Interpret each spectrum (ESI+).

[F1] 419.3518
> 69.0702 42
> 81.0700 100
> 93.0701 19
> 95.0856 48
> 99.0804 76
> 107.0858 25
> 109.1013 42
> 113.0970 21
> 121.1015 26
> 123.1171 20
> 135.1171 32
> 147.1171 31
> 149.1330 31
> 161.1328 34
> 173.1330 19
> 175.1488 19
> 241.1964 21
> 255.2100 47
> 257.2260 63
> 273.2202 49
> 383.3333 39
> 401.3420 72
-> Ion formula C27H47O3+; adduct and structure open. Likely class: Steroids and steroid derivatives. Estimated probability 1.00. Retention time: 403 s.
Peaks: 69.0702: C5H9+; 81.0700: C6H9+; 93.0701: C7H9+; 95.0856: C7H11+; 99.0804: C6H11O+; 107.0858: C8H11+; 109.1013: C8H13+; 113.0970: C7H13O+; 121.1015: C9H13+; 123.1171: C9H15+; 135.1171: C10H15+; 147.1171: C11H15+; 149.1330: C11H17+; 161.1328: C12H17+; 173.1330: C13H17+; 175.1488: C13H19+; 257.2260: C19H29+; 273.2202: C19H29O+; 401.3420: C27H45O2+ (loss of H2O)

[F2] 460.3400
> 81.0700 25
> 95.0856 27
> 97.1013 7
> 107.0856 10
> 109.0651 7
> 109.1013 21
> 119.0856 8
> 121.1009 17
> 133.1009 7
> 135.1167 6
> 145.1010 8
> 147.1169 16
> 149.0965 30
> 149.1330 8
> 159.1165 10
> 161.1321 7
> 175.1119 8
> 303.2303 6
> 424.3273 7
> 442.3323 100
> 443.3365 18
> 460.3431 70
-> Ion formula C28H46NO4+; adduct and structure open. Estimated probability 0.99. Retention time: 357 s.
Peaks: 81.0700: C6H9+; 95.0856: C7H11+; 97.1013: C7H13+; 107.0856: C8H11+; 109.0651: C7H9O+; 109.1013: C8H13+; 119.0856: C9H11+; 121.1009: C9H13+; 133.1009: C10H13+; 135.1167: C10H15+; 145.1010: C11H13+; 147.1169: C11H15+; 149.0965: C10H13O+; 149.1330: C11H17+; 159.1165: C12H15+; 161.1321: C12H17+; 175.1119: C12H15O+; 442.3323: C28H44NO3+ (loss of H2O); 460.3431: precursor

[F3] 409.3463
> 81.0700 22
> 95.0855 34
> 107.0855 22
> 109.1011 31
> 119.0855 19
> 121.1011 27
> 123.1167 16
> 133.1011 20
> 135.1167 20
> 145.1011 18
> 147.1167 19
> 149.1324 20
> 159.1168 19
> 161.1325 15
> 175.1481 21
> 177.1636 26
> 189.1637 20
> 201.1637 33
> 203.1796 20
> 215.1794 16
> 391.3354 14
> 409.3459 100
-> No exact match. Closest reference: 3-Hydroxy-11-ursen-28,13-olide, CC1CCC23CCC4(C)C5(C)CCC6C(C)(C)C(O)CCC6(C)C5C=CC4(OC2=O)C3C1C ([M+H-H2O]+ 437.3414), shifted by -27.9949 (-CO). Ion formula C29H45O+. The link is tentative. Retention time: 424 s.
Peaks: 81.0700: C6H9+; 95.0855: C7H11+; 107.0855: C8H11+; 109.1011: C8H13+; 119.0855: C9H11+; 121.1011: C9H13+; 123.1167: C9H15+; 133.1011: C10H13+; 135.1167: C10H15+; 145.1011: C11H13+; 147.1167: C11H15+; 149.1324: C11H17+; 159.1168: C12H15+; 161.1325: C12H17+; 175.1481: C13H19+; 177.1636: C13H21+; 189.1637: C14H21+; 201.1637: C15H21+; 203.1796: C15H23+; 215.1794: C16H23+; 391.3354: C29H43+ (loss of H2O); 409.3459: precursor

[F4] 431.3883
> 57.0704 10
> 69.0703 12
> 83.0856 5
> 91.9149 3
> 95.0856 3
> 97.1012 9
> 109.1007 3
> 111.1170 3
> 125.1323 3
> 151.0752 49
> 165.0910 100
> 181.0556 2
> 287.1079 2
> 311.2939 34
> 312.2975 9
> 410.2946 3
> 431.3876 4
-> Likely formula C29H50O2 ([M+H]+, ion C29H51O2+). Estimated probability 0.94. Retention time: 451 s.
Peaks: 57.0704: C4H9+; 69.0703: C5H9+; 83.0856: C6H11+; 97.1012: C7H13+; 151.0752: C9H11O2+; 165.0910: C10H13O2+; 311.2939: C20H39O2+; 431.3876: precursor

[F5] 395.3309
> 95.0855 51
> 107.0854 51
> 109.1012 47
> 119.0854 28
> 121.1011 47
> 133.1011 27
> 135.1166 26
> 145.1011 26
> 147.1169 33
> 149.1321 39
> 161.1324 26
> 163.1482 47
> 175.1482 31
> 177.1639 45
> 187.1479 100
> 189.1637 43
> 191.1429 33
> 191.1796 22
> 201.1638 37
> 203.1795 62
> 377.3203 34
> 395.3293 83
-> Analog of 17(21)-Hopen-6-one (CC(C)C1=C2CCC3(C)C(CCC4C5(C)CCCC(C)(C)C5C(=O)CC43C)C2(C)CC1); mass difference -30.0470, -C2H6. So [M+H]+ of C28H42O. The link is tentative. Retention time: 460 s.
Peaks: 95.0855: C7H11+; 107.0854: C8H11+; 109.1012: C8H13+; 119.0854: C9H11+; 121.1011: C9H13+; 133.1011: C10H13+; 135.1166: C10H15+; 145.1011: C11H13+; 147.1169: C11H15+; 149.1321: C11H17+; 161.1324: C12H17+; 163.1482: C12H19+; 175.1482: C13H19+; 177.1639: C13H21+; 187.1479: C14H19+; 189.1637: C14H21+; 191.1429: C13H19O+; 191.1796: C14H23+; 201.1638: C15H21+; 203.1795: C15H23+; 377.3203: C28H41+ (loss of H2O); 395.3293: precursor

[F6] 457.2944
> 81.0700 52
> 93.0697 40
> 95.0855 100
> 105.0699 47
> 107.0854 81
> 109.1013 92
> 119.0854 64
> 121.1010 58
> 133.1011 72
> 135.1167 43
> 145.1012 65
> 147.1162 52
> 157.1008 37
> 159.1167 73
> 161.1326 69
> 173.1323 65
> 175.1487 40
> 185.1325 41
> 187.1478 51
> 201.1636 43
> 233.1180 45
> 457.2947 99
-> Tentative composition C28H41O5+. Estimated probability 0.88. Retention time: 281 s.
Peaks: 81.0700: C6H9+; 93.0697: C7H9+; 95.0855: C7H11+; 105.0699: C8H9+; 107.0854: C8H11+; 109.1013: C8H13+; 119.0854: C9H11+; 121.1010: C9H13+; 133.1011: C10H13+; 135.1167: C10H15+; 145.1012: C11H13+; 147.1162: C11H15+; 157.1008: C12H13+; 159.1167: C12H15+; 161.1326: C12H17+; 173.1323: C13H17+; 175.1487: C13H19+; 185.1325: C14H17+; 187.1478: C14H19+; 201.1636: C15H21+; 233.1180: C14H17O3+; 457.2947: precursor

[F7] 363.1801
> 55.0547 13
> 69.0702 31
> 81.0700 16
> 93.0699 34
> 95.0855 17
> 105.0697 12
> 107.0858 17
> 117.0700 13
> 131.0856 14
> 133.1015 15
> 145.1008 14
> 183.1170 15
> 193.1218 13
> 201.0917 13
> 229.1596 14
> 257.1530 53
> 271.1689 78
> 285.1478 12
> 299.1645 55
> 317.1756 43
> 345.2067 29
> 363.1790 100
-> Likely formula C20H26O6 ([M+H]+, ion C20H27O6+). Estimated probability 0.82. Retention time: 290 s.
Peaks: 55.0547: C4H7+; 69.0702: C5H9+; 81.0700: C6H9+; 93.0699: C7H9+; 95.0855: C7H11+; 105.0697: C8H9+; 107.0858: C8H11+; 117.0700: C9H9+; 131.0856: C10H11+; 133.1015: C10H13+; 145.1008: C11H13+; 183.1170: C14H15+; 193.1218: C12H17O2+; 201.0917: C13H13O2+; 229.1596: C16H21O+; 257.1530: C17H21O2+; 271.1689: C18H23O2+ (loss of C2H4O4); 285.1478: C18H21O3+ (loss of C2H6O3); 299.1645: C19H23O3+ (loss of CH2O2 + H2O); 317.1756: C19H25O4+ (loss of CH2O2); 363.1790: precursor

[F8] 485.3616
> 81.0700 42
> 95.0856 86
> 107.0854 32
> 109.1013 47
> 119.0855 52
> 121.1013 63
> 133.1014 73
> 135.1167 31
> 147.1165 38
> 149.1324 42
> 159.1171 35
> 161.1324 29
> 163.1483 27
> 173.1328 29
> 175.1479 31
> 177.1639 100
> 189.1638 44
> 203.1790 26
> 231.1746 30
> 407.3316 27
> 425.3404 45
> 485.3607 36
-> Ion formula C31H49O4+; adduct and structure open. Estimated probability 1.00. Retention time: 390 s.
Peaks: 81.0700: C6H9+; 95.0856: C7H11+; 107.0854: C8H11+; 109.1013: C8H13+; 119.0855: C9H11+; 121.1013: C9H13+; 133.1014: C10H13+; 135.1167: C10H15+; 147.1165: C11H15+; 149.1324: C11H17+; 159.1171: C12H15+; 161.1324: C12H17+; 163.1483: C12H19+; 173.1328: C13H17+; 175.1479: C13H19+; 177.1639: C13H21+; 189.1638: C14H21+; 203.1790: C15H23+; 231.1746: C16H23O+; 407.3316: C29H43O+ (loss of C2H6O3); 425.3404: C29H45O2+ (loss of C2H4O2); 485.3607: precursor

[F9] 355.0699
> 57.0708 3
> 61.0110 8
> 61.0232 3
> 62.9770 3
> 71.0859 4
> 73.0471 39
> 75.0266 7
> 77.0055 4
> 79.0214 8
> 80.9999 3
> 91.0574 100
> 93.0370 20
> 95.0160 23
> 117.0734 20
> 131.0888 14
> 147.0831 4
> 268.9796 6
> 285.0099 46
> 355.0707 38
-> Unknown. Retention time: 455 s.

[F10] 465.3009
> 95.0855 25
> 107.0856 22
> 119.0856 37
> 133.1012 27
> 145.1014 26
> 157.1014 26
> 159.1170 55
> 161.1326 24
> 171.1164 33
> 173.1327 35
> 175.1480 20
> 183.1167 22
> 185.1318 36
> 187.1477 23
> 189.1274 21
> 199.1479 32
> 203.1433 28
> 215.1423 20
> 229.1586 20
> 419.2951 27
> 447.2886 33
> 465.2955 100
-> No confident match or formula. Retention time: 323 s.

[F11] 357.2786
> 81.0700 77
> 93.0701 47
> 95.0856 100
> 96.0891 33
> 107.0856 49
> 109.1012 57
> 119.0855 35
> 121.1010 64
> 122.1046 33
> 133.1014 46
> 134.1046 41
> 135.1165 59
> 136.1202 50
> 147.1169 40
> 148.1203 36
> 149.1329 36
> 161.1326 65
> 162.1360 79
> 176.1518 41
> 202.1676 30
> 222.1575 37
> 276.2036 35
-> Ion formula C24H37O2+; adduct and structure open. Likely class: Steroids and steroid derivatives. Estimated probability 0.99. Retention time: 310 s.
Peaks: 81.0700: C6H9+; 93.0701: C7H9+; 95.0856: C7H11+; 107.0856: C8H11+; 109.1012: C8H13+; 119.0855: C9H11+; 121.1010: C9H13+; 133.1014: C10H13+; 135.1165: C10H15+; 147.1169: C11H15+; 149.1329: C11H17+; 161.1326: C12H17+

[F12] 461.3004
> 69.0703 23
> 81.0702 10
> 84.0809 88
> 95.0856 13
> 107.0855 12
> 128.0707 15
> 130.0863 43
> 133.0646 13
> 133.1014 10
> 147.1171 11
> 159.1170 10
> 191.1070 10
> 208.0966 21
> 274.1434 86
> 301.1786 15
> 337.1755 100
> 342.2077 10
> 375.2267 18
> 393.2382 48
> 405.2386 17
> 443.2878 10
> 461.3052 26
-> Likely formula C26H40N2O5 ([M+H]+, ion C26H41N2O5+). Estimated probability 0.87. Retention time: 282 s.
Peaks: 69.0703: C5H9+; 81.0702: C6H9+; 84.0809: C5H10N+; 95.0856: C7H11+; 107.0855: C8H11+; 128.0707: C6H10NO2+; 130.0863: C6H12NO2+; 133.0646: C9H9O+; 133.1014: C10H13+; 147.1171: C11H15+; 159.1170: C12H15+; 191.1070: C12H15O2+; 208.0966: C11H14NO3+; 274.1434: C16H20NO3+; 301.1786: C19H25O3+; 337.1755: C17H25N2O5+; 342.2077: C21H28NO3+; 375.2267: C21H31N2O4+ (loss of C5H10O); 393.2382: C21H33N2O5+ (loss of C5H8); 405.2386: C22H33N2O5+ (loss of C4H8); 461.3052: precursor

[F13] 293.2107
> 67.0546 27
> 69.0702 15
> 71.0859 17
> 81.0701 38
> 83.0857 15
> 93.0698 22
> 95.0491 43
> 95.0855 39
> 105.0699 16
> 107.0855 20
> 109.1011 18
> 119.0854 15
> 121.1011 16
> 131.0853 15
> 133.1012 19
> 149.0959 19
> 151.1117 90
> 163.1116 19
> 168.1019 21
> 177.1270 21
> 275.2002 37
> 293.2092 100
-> Unknown. Retention time: 282 s.

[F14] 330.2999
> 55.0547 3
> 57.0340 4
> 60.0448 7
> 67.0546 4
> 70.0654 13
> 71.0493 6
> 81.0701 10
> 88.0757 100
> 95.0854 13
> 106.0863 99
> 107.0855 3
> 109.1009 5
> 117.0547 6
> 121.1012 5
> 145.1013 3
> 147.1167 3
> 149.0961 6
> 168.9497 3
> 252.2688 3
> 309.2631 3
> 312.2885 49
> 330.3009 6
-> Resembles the [M+H]+ spectrum of Thr-C15:0 (CCCCCCCCCCCCCCC(=O)NC(C(=O)O)C(C)O, m/z 344.2795); the precursor differs by +H2 -O. Ion C19H40NO3+, neutral C19H39NO3. Reads as a carbonyl reduced to CH2. The link is tentative. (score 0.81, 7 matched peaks). Retention time: 401 s.
Peaks: 70.0654: C4H8N+; 81.0701: C6H9+; 88.0757: C4H10NO+; 95.0854: C7H11+; 106.0863: C4H12NO2+; 109.1009: C8H13+; 312.2885: C19H38NO2+ (loss of H2O); 330.3009: precursor

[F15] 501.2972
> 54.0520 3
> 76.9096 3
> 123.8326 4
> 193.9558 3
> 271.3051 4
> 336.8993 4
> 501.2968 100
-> Not annotated. Retention time: 470 s.

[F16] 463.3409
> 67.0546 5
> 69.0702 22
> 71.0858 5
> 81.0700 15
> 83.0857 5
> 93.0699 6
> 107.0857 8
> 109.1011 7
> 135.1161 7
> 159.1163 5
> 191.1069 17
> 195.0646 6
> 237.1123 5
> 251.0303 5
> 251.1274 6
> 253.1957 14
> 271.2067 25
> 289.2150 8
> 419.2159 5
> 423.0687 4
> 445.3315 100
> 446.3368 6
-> Tentative composition C28H47O5+. Estimated probability 0.88. Retention time: 350 s.
Peaks: 67.0546: C5H7+; 69.0702: C5H9+; 71.0858: C5H11+; 81.0700: C6H9+; 83.0857: C6H11+; 93.0699: C7H9+; 107.0857: C8H11+; 109.1011: C8H13+; 135.1161: C10H15+; 159.1163: C12H15+; 191.1069: C12H15O2+; 195.0646: C10H11O4+; 237.1123: C13H17O4+; 251.1274: C14H19O4+; 253.1957: C19H25+; 271.2067: C19H27O+; 289.2150: C19H29O2+; 445.3315: C28H45O4+ (loss of H2O)

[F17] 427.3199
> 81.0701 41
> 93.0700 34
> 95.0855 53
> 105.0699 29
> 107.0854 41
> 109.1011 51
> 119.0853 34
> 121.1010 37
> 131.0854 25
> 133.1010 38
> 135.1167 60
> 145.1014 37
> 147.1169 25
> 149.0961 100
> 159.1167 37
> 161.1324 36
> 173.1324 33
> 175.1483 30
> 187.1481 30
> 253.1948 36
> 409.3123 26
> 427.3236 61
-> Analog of Methyl glycyrrhetinate (COC(=O)C1(C)CCC2(C)CCC3(C)C(=CC(=O)C4C5(C)CCC(O)C(C)(C)C5CCC43C)C2C1); mass difference -58.0419, -C3H6O. Ion C28H43O3+, neutral C28H42O3. The scaffold is a hypothesis. Retention time: 310 s.
Peaks: 81.0701: C6H9+; 93.0700: C7H9+; 95.0855: C7H11+; 105.0699: C8H9+; 107.0854: C8H11+; 109.1011: C8H13+; 119.0853: C9H11+; 121.1010: C9H13+; 131.0854: C10H11+; 133.1010: C10H13+; 135.1167: C10H15+; 145.1014: C11H13+; 147.1169: C11H15+; 149.0961: C10H13O+; 159.1167: C12H15+; 161.1324: C12H17+; 173.1324: C13H17+; 175.1483: C13H19+; 187.1481: C14H19+; 253.1948: C19H25+; 427.3236: precursor

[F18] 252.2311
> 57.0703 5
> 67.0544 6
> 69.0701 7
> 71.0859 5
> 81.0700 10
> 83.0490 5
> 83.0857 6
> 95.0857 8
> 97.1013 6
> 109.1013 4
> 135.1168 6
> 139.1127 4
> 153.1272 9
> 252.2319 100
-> Ion formula C16H30NO+; adduct and structure open. Estimated probability 0.99. Retention time: 473 s.
Peaks: 57.0703: C4H9+; 67.0544: C5H7+; 69.0701: C5H9+; 71.0859: C5H11+; 81.0700: C6H9+; 83.0490: C5H7O+; 83.0857: C6H11+; 95.0857: C7H11+; 97.1013: C7H13+; 109.1013: C8H13+; 135.1168: C10H15+; 139.1127: C9H15O+; 153.1272: C10H17O+ (loss of C6H13N); 252.2319: precursor

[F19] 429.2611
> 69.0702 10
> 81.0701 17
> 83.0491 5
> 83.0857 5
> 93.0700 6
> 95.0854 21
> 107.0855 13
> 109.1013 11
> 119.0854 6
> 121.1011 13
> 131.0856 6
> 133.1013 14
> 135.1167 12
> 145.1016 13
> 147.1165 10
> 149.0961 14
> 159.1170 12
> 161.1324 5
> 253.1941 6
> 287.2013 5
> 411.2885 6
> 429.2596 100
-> Likely formula C24H38O5 ([M+Na]+, ion C24H38NaO5+). Estimated probability 0.93. Retention time: 295 s.
Peaks: 69.0702: C5H9+; 81.0701: C6H9+; 83.0491: C5H7O+; 83.0857: C6H11+; 93.0700: C7H9+; 95.0854: C7H11+; 107.0855: C8H11+; 109.1013: C8H13+; 119.0854: C9H11+; 121.1011: C9H13+; 131.0856: C10H11+; 133.1013: C10H13+; 135.1167: C10H15+; 145.1016: C11H13+; 147.1165: C11H15+; 149.0961: C10H13O+; 159.1170: C12H15+; 161.1324: C12H17+; 253.1941: C19H25+; 287.2013: C19H27O2+; 429.2596: precursor

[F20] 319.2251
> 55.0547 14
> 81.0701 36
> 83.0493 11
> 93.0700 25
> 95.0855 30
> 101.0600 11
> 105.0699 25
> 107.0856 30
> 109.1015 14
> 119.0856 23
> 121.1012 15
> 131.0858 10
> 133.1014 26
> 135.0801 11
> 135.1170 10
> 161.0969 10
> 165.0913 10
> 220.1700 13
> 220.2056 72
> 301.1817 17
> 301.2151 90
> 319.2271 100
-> Ion formula C20H31O3+; adduct and structure open. Estimated probability 1.00. Retention time: 285 s.
Peaks: 55.0547: C4H7+; 81.0701: C6H9+; 83.0493: C5H7O+; 93.0700: C7H9+; 95.0855: C7H11+; 101.0600: C5H9O2+; 105.0699: C8H9+; 107.0856: C8H11+; 109.1015: C8H13+; 119.0856: C9H11+; 121.1012: C9H13+; 131.0858: C10H11+; 133.1014: C10H13+; 135.0801: C9H11O+; 135.1170: C10H15+; 161.0969: C11H13O+; 165.0913: C10H13O2+; 301.2151: C20H29O2+ (loss of H2O); 319.2271: precursor

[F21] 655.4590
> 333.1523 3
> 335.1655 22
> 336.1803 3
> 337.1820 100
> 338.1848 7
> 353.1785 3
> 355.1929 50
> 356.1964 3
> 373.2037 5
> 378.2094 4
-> No confident match or formula. Retention time: 419 s.

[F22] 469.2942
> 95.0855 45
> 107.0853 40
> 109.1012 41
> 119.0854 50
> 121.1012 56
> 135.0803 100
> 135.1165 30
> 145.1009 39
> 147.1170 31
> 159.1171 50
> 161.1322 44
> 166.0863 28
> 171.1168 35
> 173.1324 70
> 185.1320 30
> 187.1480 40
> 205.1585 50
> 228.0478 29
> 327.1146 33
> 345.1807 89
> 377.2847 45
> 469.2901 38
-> Ion formula C29H41O5+; adduct and structure open. Estimated probability 0.92. Retention time: 310 s.
Peaks: 95.0855: C7H11+; 107.0853: C8H11+; 109.1012: C8H13+; 119.0854: C9H11+; 121.1012: C9H13+; 135.0803: C9H11O+; 135.1165: C10H15+; 145.1009: C11H13+; 147.1170: C11H15+; 159.1171: C12H15+; 161.1322: C12H17+; 171.1168: C13H15+; 173.1324: C13H17+; 185.1320: C14H17+; 187.1480: C14H19+; 205.1585: C14H21O+; 377.2847: C27H37O+ (loss of C2H4O4); 469.2901: precursor

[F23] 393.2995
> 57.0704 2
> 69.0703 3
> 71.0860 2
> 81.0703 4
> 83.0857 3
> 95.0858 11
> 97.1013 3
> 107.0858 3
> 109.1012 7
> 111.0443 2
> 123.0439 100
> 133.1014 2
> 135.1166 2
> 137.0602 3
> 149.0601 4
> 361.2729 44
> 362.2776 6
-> Likely formula C24H40O4 ([M+H]+, ion C24H41O4+). Estimated probability 0.91. Retention time: 468 s.
Peaks: 95.0858: C7H11+; 109.1012: C8H13+; 123.0439: C7H7O2+; 361.2729: C23H37O3+ (loss of CH4O)
Candidates for C24H40O4 [M+H]+, with the chance of each: 0.13 COC(=O)CCCCCCCCCCCCCCCCc1cc(O)cc(O)c1 (in silico); 0.87 not listed

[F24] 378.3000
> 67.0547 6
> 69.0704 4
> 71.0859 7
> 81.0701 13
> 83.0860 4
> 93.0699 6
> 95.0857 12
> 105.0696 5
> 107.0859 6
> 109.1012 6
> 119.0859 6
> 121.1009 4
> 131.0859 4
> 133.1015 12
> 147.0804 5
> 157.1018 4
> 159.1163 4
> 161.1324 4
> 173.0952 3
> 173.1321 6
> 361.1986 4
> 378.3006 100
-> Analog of rosiptor (C=C1CCC2C(CN)C(C3(C)CCC(O)CC3CO)CCC12C); mass difference +56.0262, +C3H4O. Ion C23H40NO3+, neutral C23H39NO3. Treat the relationship as a lead only. Retention time: 293 s.
Peaks: 67.0547: C5H7+; 69.0704: C5H9+; 81.0701: C6H9+; 83.0860: C6H11+; 93.0699: C7H9+; 95.0857: C7H11+; 105.0696: C8H9+; 107.0859: C8H11+; 109.1012: C8H13+; 119.0859: C9H11+; 121.1009: C9H13+; 131.0859: C10H11+; 133.1015: C10H13+; 147.0804: C10H11O+; 157.1018: C12H13+; 159.1163: C12H15+; 161.1324: C12H17+; 173.0952: C12H13O+; 173.1321: C13H17+; 378.3006: precursor

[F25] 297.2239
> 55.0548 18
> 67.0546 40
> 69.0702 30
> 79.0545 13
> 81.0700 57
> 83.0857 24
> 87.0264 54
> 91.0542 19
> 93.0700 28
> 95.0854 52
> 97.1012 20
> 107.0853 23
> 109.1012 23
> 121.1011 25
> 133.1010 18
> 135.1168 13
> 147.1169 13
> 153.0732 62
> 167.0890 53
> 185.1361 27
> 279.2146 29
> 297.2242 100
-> Formula only (level 4): C18H32OS, [M+H]+. Retention time: 417 s.
Peaks: 55.0548: C4H7+; 67.0546: C5H7+; 69.0702: C5H9+; 79.0545: C6H7+; 81.0700: C6H9+; 83.0857: C6H11+; 87.0264: C4H7S+; 91.0542: C7H7+; 93.0700: C7H9+; 95.0854: C7H11+; 97.1012: C7H13+; 107.0853: C8H11+; 109.1012: C8H13+; 121.1011: C9H13+; 133.1010: C10H13+; 135.1168: C10H15+; 147.1169: C11H15+; 153.0732: C9H13S+; 167.0890: C10H15S+; 185.1361: C11H21S+; 279.2146: C18H31S+ (loss of H2O); 297.2242: precursor

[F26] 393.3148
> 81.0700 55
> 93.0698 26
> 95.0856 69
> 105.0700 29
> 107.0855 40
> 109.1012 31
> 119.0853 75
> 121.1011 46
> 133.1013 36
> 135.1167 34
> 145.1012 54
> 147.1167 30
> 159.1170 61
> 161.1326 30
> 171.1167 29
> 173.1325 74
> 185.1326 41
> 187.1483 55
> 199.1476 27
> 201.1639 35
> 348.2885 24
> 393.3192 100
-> Not annotated. Retention time: 294 s.

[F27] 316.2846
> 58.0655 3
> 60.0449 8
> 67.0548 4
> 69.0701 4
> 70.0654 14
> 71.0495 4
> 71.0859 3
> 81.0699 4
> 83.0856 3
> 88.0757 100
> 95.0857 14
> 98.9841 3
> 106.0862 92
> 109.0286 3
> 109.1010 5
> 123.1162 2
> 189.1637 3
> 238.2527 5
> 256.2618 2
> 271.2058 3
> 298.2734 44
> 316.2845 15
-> Level 3: related to the [M+H]+ ion of Thr-C14:0, CCCCCCCCCCCCCC(=O)NC(C(=O)O)C(C)O, with +H2 -O (-13.9793 Da). Ion C18H38NO3+, neutral C18H37NO3. Treat the relationship as a lead only. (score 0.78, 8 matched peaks). Retention time: 378 s.
Peaks: 70.0654: C4H8N+; 81.0699: C6H9+; 88.0757: C4H10NO+; 95.0857: C7H11+; 106.0862: C4H12NO2+; 109.1010: C8H13+; 123.1162: C9H15+; 298.2734: C18H36NO2+ (loss of H2O); 316.2845: precursor

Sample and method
Organism: Mus musculus
Instrument: Q Exactive
Run details: time: pre sleep deprivation; method: C18 reverse phase, positive mode, Q Exactive; strain: C57BL/6N; latitude and longitude as deposited: 42.06 N, 87.67 W; treatment: MV; sleep: sleep deprivation; extract: methanol-water (1:1); material: stool
Data set: ONR Primary - Stool
